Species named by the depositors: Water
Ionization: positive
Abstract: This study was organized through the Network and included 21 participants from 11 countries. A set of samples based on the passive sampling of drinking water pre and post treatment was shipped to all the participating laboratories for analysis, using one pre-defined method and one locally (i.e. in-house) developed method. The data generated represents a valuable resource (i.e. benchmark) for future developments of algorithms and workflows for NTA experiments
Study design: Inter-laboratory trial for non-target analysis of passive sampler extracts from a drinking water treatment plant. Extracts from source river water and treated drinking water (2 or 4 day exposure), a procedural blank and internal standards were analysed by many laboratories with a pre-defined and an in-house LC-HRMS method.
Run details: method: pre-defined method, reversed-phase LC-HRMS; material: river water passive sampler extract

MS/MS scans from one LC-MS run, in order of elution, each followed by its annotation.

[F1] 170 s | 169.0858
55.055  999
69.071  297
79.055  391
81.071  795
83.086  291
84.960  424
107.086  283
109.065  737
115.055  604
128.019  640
Likely formula C9H12O3 ([M+H]+, ion C9H13O3+).
Annotated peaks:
  m/z 115.055 C9H7+
  m/z 109.065 C7H9O+
  m/z 107.086 C8H11+
  m/z 83.086 C6H11+
  m/z 81.071 C6H9+
  m/z 79.055 C6H7+
  m/z 69.071 C5H9+
  m/z 55.055 C4H7+

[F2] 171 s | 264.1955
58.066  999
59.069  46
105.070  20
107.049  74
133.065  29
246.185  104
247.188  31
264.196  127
Best structure, with high confidence: Desvenlafaxine, CN(C)CC(c1ccc(O)cc1)C1(O)CCCCC1 (C16H25NO2, [M+H]+). Likely class: Organooxygen compounds.
Chance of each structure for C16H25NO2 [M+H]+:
  93% Desvenlafaxine, CN(C)CC(c1ccc(O)cc1)C1(O)CCCCC1
  7% something else
Annotated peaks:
  m/z 264.196 precursor
  m/z 246.185 C16H24NO+
  m/z 107.049 C7H7O+
  m/z 58.066 C3H8N+ dimethyliminium

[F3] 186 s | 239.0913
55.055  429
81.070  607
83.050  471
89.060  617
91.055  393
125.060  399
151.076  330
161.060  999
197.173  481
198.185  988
Likely formula C12H14O5 ([M+H]+, ion C12H15O5+).
Annotated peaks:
  m/z 161.060 C10H9O2+
  m/z 151.076 C9H11O2+
  m/z 125.060 C7H9O2+
  m/z 91.055 C7H7+
  m/z 89.060 C4H9O2+
  m/z 83.050 C5H7O+
  m/z 81.070 C6H9+
  m/z 55.055 C4H7+

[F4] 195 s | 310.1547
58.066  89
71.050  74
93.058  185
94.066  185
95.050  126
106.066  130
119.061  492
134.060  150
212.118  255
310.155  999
Likely formula C18H19N3O2 ([M+H]+, ion C18H20N3O2+).
Annotated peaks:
  m/z 310.155 precursor
  m/z 212.118 C13H14N3+
  m/z 134.060 C8H8NO+
  m/z 119.061 C7H7N2+
  m/z 106.066 C7H8N+
  m/z 95.050 C6H7O+
  m/z 94.066 C6H8N+
  m/z 93.058 C6H7N+•
  m/z 71.050 C4H7O+
  m/z 58.066 C3H8N+

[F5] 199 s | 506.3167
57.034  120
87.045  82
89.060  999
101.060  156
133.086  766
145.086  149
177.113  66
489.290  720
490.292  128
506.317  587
Likely formula C21H44O12 ([M+NH4]+, ion C21H48NO12+).
Chance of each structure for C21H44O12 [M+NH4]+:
  6% OCCOCCOCCOCCOCCOCC(O)COCCOCCOCCOCCO (in silico)
  6% OCCOCCOCCOCCOCCOCCOCC(O)COCCOCCOCCO (in silico)
  88% something else
Annotated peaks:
  m/z 506.317 precursor
  m/z 177.113 C8H17O4+
  m/z 145.086 C7H13O3+
  m/z 133.086 C6H13O3+
  m/z 101.060 C5H9O2+
  m/z 89.060 C4H9O2+
  m/z 87.045 C4H7O2+
  m/z 57.034 C3H5O+

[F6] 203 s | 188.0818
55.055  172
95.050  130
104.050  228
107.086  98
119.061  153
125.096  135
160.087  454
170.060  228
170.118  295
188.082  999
Likely formula C10H9N3O ([M+H]+, ion C10H10N3O+).
Chance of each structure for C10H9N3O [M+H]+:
  13% Metamitron-desamino, Cc1nnc(-c2ccccc2)c(=O)[nH]1
  87% something else
Annotated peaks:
  m/z 188.082 precursor
  m/z 160.087 C9H10N3+
  m/z 119.061 C7H7N2+
  m/z 104.050 C7H6N+
  m/z 95.050 C6H7O+
  m/z 55.055 C4H7+

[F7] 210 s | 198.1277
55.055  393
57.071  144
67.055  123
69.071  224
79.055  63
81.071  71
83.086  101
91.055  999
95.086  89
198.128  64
Ion formula C14H16N+; adduct and structure open.
Annotated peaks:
  m/z 198.128 precursor
  m/z 95.086 C7H11+
  m/z 91.055 C7H7+
  m/z 83.086 C6H11+
  m/z 81.071 C6H9+
  m/z 79.055 C6H7+
  m/z 69.071 C5H9+
  m/z 67.055 C5H7+
  m/z 57.071 C4H9+
  m/z 55.055 C4H7+

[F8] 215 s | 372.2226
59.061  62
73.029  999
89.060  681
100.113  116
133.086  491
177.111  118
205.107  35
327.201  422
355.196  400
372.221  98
Likely formula C15H30O9 ([M+NH4]+, ion C15H34NO9+).
Chance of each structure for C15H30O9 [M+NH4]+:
  22% O=COCCOCCOCCOCCOCCOCCOCCO (in silico)
  5% O=C(O)CCOCCOCCOCCOCCOCCOCCO
  73% something else
Annotated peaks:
  m/z 372.221 precursor
  m/z 355.196 C15H31O9+
  m/z 327.201 C14H31O8+
  m/z 133.086 C6H13O3+
  m/z 89.060 C4H9O2+
  m/z 73.029 C3H5O2+

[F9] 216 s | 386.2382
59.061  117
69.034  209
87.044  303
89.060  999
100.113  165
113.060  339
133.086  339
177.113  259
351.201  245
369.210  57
Likely formula C16H32O9 ([M+NH4]+, ion C16H36NO9+).
Annotated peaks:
  m/z 351.201 C16H31O8+
  m/z 177.113 C8H17O4+
  m/z 133.086 C6H13O3+
  m/z 113.060 C6H9O2+
  m/z 89.060 C4H9O2+
  m/z 87.044 C4H7O2+
  m/z 69.034 C4H5O+

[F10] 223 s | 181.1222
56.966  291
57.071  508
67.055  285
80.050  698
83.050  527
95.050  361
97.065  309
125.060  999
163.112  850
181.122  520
Likely formula C11H16O2 ([M+H]+, ion C11H17O2+).
Annotated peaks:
  m/z 181.122 precursor
  m/z 163.112 C11H15O+
  m/z 125.060 C7H9O2+
  m/z 97.065 C6H9O+
  m/z 95.050 C6H7O+
  m/z 83.050 C5H7O+
  m/z 67.055 C5H7+
  m/z 57.071 C4H9+

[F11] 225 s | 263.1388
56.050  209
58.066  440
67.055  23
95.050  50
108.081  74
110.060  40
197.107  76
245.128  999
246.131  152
Ion formula C14H19N2O3+; adduct and structure open.
Annotated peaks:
  m/z 245.128 C14H17N2O2+
  m/z 197.107 C13H13N2+
  m/z 108.081 C7H10N+
  m/z 95.050 C6H7O+
  m/z 58.066 C3H8N+
  m/z 56.050 C3H6N+

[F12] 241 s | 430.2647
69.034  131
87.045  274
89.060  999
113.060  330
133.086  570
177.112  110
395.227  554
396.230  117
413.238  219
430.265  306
Likely formula C18H36O10 ([M+NH4]+, ion C18H40NO10+).
Chance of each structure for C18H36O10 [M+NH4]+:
  8% O=C(O)CCCOCCOCCOCCOCCOCCOCCOCCO (in silico)
  8% COC(=O)CCOCCOCCOCCOCCOCCOCCOCCO
  4% O=CCOCCOCCOCCOCCOCCOCCOCCOCCO (in silico)
  80% something else
Annotated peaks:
  m/z 430.265 precursor
  m/z 395.227 C18H35O9+
  m/z 177.112 C8H17O4+
  m/z 133.086 C6H13O3+
  m/z 113.060 C6H9O2+
  m/z 89.060 C4H9O2+
  m/z 87.045 C4H7O2+
  m/z 69.034 C4H5O+

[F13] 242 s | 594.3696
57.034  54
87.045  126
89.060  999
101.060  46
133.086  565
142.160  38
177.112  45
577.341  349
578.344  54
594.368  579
Likely formula C25H52O14 ([M+NH4]+, ion C25H56NO14+). Likely class: Glycerolipids.
Chance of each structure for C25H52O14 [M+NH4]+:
  7% OCCOCCOCCOCCOCCOCCOCC(O)COCCOCCOCCOCCOCCO (in silico)
  5% OCCOCCOCCOCCOCCOCCOCCOCCOCCOCCOCCOCC(O)CO (in silico)
  4% COC(O)COCCOCCOCCOCCOCCOCCOCCOCCOCCOCCOCCO
  3% OCCOCCOCCOCCOCCOCCOCCOCC(O)COCCOCCOCCOCCO (in silico)
  81% something else
Annotated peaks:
  m/z 594.368 precursor
  m/z 177.112 C8H17O4+
  m/z 133.086 C6H13O3+
  m/z 101.060 C5H9O2+
  m/z 89.060 C4H9O2+
  m/z 87.045 C4H7O2+
  m/z 57.034 C3H5O+

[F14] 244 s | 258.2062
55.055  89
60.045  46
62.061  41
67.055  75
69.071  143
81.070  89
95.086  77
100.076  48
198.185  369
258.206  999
Ion formula C14H28NO3+; adduct and structure open.
Annotated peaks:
  m/z 258.206 precursor
  m/z 198.185 C12H24NO+
  m/z 100.076 C5H10NO+
  m/z 95.086 C7H11+
  m/z 81.070 C6H9+
  m/z 69.071 C5H9+
  m/z 67.055 C5H7+
  m/z 62.061 C2H8NO+
  m/z 60.045 C2H6NO+
  m/z 55.055 C4H7+

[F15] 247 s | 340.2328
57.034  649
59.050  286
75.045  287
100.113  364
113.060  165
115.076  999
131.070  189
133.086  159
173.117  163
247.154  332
Ion formula C15H34NO7+; adduct and structure open.
Annotated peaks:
  m/z 247.154 C12H23O5+
  m/z 173.117 C9H17O3+
  m/z 133.086 C6H13O3+
  m/z 131.070 C6H11O3+
  m/z 115.076 C6H11O2+
  m/z 113.060 C6H9O2+
  m/z 75.045 C3H7O2+
  m/z 59.050 C3H7O+
  m/z 57.034 C3H5O+

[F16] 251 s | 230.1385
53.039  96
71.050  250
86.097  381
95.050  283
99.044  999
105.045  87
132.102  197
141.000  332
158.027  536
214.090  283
Likely formula C11H19NO4 ([M+H]+, ion C11H20NO4+).
Chance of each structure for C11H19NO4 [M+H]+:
  35% 4-methyl-2-(4-oxopentanoylamino)pentanoic acid, CC(=O)CCC(=O)NC(CC(C)C)C(=O)O
  65% something else
Annotated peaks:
  m/z 132.102 C6H14NO2+
  m/z 99.044 C5H7O2+
  m/z 95.050 C6H7O+
  m/z 86.097 C5H12N+
  m/z 71.050 C4H7O+
  m/z 53.039 C4H5+

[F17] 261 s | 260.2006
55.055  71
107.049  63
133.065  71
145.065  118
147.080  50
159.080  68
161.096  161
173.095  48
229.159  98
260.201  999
Likely formula C17H25NO ([M+H]+, ion C17H26NO+).
Annotated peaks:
  m/z 260.201 precursor
  m/z 229.159 C16H21O+
  m/z 161.096 C11H13O+
  m/z 159.080 C11H11O+
  m/z 147.080 C10H11O+
  m/z 145.065 C10H9O+
  m/z 133.065 C9H9O+
  m/z 107.049 C7H7O+
  m/z 55.055 C4H7+

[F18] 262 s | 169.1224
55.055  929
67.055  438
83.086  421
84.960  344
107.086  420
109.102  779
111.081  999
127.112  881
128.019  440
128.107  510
Ion formula C10H17O2+; adduct and structure open.
Annotated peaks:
  m/z 127.112 C8H15O+
  m/z 111.081 C7H11O+
  m/z 109.102 C8H13+
  m/z 107.086 C8H11+
  m/z 83.086 C6H11+
  m/z 67.055 C5H7+
  m/z 55.055 C4H7+

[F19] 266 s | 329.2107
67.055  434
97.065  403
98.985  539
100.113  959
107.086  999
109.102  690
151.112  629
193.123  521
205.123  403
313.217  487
Ion formula C21H29O3+; adduct and structure open.
Annotated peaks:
  m/z 205.123 C13H17O2+
  m/z 193.123 C12H17O2+
  m/z 151.112 C10H15O+
  m/z 109.102 C8H13+
  m/z 107.086 C8H11+
  m/z 97.065 C6H9O+
  m/z 67.055 C5H7+

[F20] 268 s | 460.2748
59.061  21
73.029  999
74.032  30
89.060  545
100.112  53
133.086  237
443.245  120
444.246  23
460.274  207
Likely formula C19H38O11 ([M+NH4]+, ion C19H42NO11+). Likely class: Carboxylic acids and derivatives.
Chance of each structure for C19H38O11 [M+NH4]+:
  21% O=COCCOCCOCCOCCOCCOCCOCCOCCOCCO (in silico)
  79% something else
Annotated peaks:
  m/z 460.274 precursor
  m/z 133.086 C6H13O3+
  m/z 89.060 C4H9O2+
  m/z 73.029 C3H5O2+

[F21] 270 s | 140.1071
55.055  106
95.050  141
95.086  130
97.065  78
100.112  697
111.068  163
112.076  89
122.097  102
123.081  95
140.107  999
Ion formula C8H14NO+; adduct and structure open.
Annotated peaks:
  m/z 140.107 precursor
  m/z 123.081 C8H11O+
  m/z 122.097 C8H12N+
  m/z 112.076 C6H10NO+
  m/z 97.065 C6H9O+
  m/z 95.086 C7H11+
  m/z 95.050 C6H7O+
  m/z 55.055 C4H7+

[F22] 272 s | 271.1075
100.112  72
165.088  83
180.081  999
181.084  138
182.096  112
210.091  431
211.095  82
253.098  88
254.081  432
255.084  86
Putatively 10,11-Dihydro-10,11-dihydroxycarbamazepine (C15H14N2O3, [M+H]+): NC(=O)N1c2ccccc2C(O)C(O)c2ccccc21.
Annotated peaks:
  m/z 253.098 C15H13N2O2+
  m/z 210.091 C14H12NO+
  m/z 182.096 C13H12N+
  m/z 180.081 C13H10N+

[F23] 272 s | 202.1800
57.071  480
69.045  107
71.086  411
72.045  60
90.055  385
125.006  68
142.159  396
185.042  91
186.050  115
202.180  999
Likely formula C11H23NO2 ([M+H]+, ion C11H24NO2+).
Annotated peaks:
  m/z 202.180 precursor
  m/z 142.159 C9H20N+
  m/z 90.055 C3H8NO2+
  m/z 72.045 C3H6NO+
  m/z 71.086 C5H11+
  m/z 57.071 C4H9+

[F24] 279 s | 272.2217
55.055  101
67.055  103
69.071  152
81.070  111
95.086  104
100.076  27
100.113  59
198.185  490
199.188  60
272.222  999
Ion formula C15H30NO3+; adduct and structure open.
Annotated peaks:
  m/z 272.222 precursor
  m/z 198.185 C12H24NO+
  m/z 100.113 C6H14N+
  m/z 100.076 C5H10NO+
  m/z 95.086 C7H11+
  m/z 81.070 C6H9+
  m/z 69.071 C5H9+
  m/z 67.055 C5H7+
  m/z 55.055 C4H7+

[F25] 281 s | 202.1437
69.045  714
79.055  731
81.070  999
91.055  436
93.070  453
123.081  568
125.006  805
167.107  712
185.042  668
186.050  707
Likely formula C10H16O3 ([M+NH4]+, ion C10H20NO3+).
Annotated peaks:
  m/z 167.107 C10H15O2+
  m/z 123.081 C8H11O+
  m/z 93.070 C7H9+
  m/z 91.055 C7H7+
  m/z 81.070 C6H9+
  m/z 79.055 C6H7+

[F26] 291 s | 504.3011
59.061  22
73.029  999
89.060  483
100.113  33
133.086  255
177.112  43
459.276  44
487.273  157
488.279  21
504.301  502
Likely formula C21H42O12 ([M+NH4]+, ion C21H46NO12+).
Annotated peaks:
  m/z 504.301 precursor
  m/z 177.112 C8H17O4+
  m/z 133.086 C6H13O3+
  m/z 89.060 C4H9O2+
  m/z 73.029 C3H5O2+

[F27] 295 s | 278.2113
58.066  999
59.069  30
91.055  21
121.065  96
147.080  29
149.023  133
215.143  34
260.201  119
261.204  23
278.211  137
Best structure, with high confidence: Venlafaxine, COc1ccc(C(CN(C)C)C2(O)CCCCC2)cc1 (C17H27NO2, [M+H]+).
Chance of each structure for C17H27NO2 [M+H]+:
  94% Venlafaxine, COc1ccc(C(CN(C)C)C2(O)CCCCC2)cc1
  6% something else
Annotated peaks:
  m/z 278.211 precursor
  m/z 260.201 C17H26NO+
  m/z 121.065 C8H9O+
  m/z 58.066 C3H8N+ dimethyliminium

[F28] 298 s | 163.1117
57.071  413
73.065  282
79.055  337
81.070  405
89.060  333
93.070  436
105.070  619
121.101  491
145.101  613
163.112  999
Ion formula C11H15O+; adduct and structure open.
Annotated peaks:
  m/z 163.112 precursor
  m/z 145.101 C11H13+
  m/z 121.101 C9H13+
  m/z 105.070 C8H9+
  m/z 93.070 C7H9+
  m/z 81.070 C6H9+
  m/z 79.055 C6H7+
  m/z 73.065 C4H9O+
  m/z 57.071 C4H9+

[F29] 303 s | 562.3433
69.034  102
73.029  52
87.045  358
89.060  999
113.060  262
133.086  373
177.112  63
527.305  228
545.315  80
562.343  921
Likely formula C24H48O13 ([M+NH4]+, ion C24H52NO13+).
Chance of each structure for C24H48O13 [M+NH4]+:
  40% COC(=O)CCOCCOCCOCCOCCOCCOCCOCCOCCOCCOCCO
  4% O=C(O)CCCOCCOCCOCCOCCOCCOCCOCCOCCOCCOCCO (in silico)
  56% something else
Annotated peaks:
  m/z 562.343 precursor
  m/z 177.112 C8H17O4+
  m/z 133.086 C6H13O3+
  m/z 113.060 C6H9O2+
  m/z 89.060 C4H9O2+
  m/z 87.045 C4H7O2+
  m/z 73.029 C3H5O2+
  m/z 69.034 C4H5O+

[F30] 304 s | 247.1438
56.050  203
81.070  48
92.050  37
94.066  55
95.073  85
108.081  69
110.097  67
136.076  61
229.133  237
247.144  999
Ion formula C14H19N2O2+; adduct and structure open.
Annotated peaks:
  m/z 247.144 precursor
  m/z 229.133 C14H17N2O+
  m/z 136.076 C8H10NO+
  m/z 110.097 C7H12N+
  m/z 108.081 C7H10N+
  m/z 94.066 C6H8N+
  m/z 92.050 C6H6N+
  m/z 81.070 C6H9+
  m/z 56.050 C3H6N+

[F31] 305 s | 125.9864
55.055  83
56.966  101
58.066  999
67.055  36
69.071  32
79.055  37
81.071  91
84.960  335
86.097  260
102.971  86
Not annotated.

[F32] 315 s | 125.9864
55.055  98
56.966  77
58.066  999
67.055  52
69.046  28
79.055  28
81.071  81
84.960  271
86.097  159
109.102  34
No confident match or formula.

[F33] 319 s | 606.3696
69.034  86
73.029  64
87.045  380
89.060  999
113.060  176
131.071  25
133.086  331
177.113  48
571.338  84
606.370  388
Likely formula C26H52O14 ([M+NH4]+, ion C26H56NO14+).
Chance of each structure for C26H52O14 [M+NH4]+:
  27% COC(=O)CCOCCOCCOCCOCCOCCOCCOCCOCCOCCOCCOCCO
  4% OCCOCCOCCOCCOCCOCCOC=COCCOCCOCCOCCOCCOCCO (in silico)
  3% CC(=O)OCCOCCOCCOCCOCCOCCOCCOCCOCCOCCOCCOCCO (in silico)
  66% something else
Annotated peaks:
  m/z 606.370 precursor
  m/z 177.113 C8H17O4+
  m/z 133.086 C6H13O3+
  m/z 113.060 C6H9O2+
  m/z 89.060 C4H9O2+
  m/z 87.045 C4H7O2+
  m/z 73.029 C3H5O2+
  m/z 69.034 C4H5O+

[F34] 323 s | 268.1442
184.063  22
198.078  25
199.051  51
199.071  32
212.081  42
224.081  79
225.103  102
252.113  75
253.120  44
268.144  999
Ion formula C16H18N3O+; adduct and structure open.
Annotated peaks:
  m/z 268.144 precursor
  m/z 252.113 C15H14N3O+
  m/z 225.103 C14H13N2O+
  m/z 212.081 C12H10N3O+
  m/z 184.063 C11H8N2O+•

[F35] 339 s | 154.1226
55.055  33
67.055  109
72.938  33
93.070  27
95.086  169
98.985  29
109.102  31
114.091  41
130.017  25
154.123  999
Ion formula C9H16NO+; adduct and structure open.
Annotated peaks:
  m/z 154.123 precursor
  m/z 114.091 C6H12NO+
  m/z 109.102 C8H13+
  m/z 95.086 C7H11+
  m/z 93.070 C7H9+
  m/z 67.055 C5H7+
  m/z 55.055 C4H7+

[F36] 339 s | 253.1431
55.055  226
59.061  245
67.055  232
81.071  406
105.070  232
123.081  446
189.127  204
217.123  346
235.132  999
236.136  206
Likely formula C14H20O4 ([M+H]+, ion C14H21O4+).
Annotated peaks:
  m/z 235.132 C14H19O3+
  m/z 217.123 C14H17O2+
  m/z 189.127 C13H17O+
  m/z 123.081 C8H11O+
  m/z 105.070 C8H9+
  m/z 81.071 C6H9+
  m/z 67.055 C5H7+
  m/z 55.055 C4H7+

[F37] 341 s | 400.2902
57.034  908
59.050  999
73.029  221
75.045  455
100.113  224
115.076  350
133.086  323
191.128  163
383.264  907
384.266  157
Ion formula C18H42NO8+; adduct and structure open.
Annotated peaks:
  m/z 191.128 C9H19O4+
  m/z 133.086 C6H13O3+
  m/z 115.076 C6H11O2+
  m/z 75.045 C3H7O2+
  m/z 73.029 C3H5O2+
  m/z 59.050 C3H7O+
  m/z 57.034 C3H5O+

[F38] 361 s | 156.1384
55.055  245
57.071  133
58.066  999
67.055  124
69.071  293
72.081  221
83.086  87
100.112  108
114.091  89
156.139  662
Ion formula C9H18NO+; adduct and structure open.
Annotated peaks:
  m/z 156.139 precursor
  m/z 114.091 C6H12NO+
  m/z 100.112 C6H14N+
  m/z 83.086 C6H11+
  m/z 72.081 C4H10N+
  m/z 69.071 C5H9+
  m/z 67.055 C5H7+
  m/z 58.066 C3H8N+
  m/z 57.071 C4H9+
  m/z 55.055 C4H7+
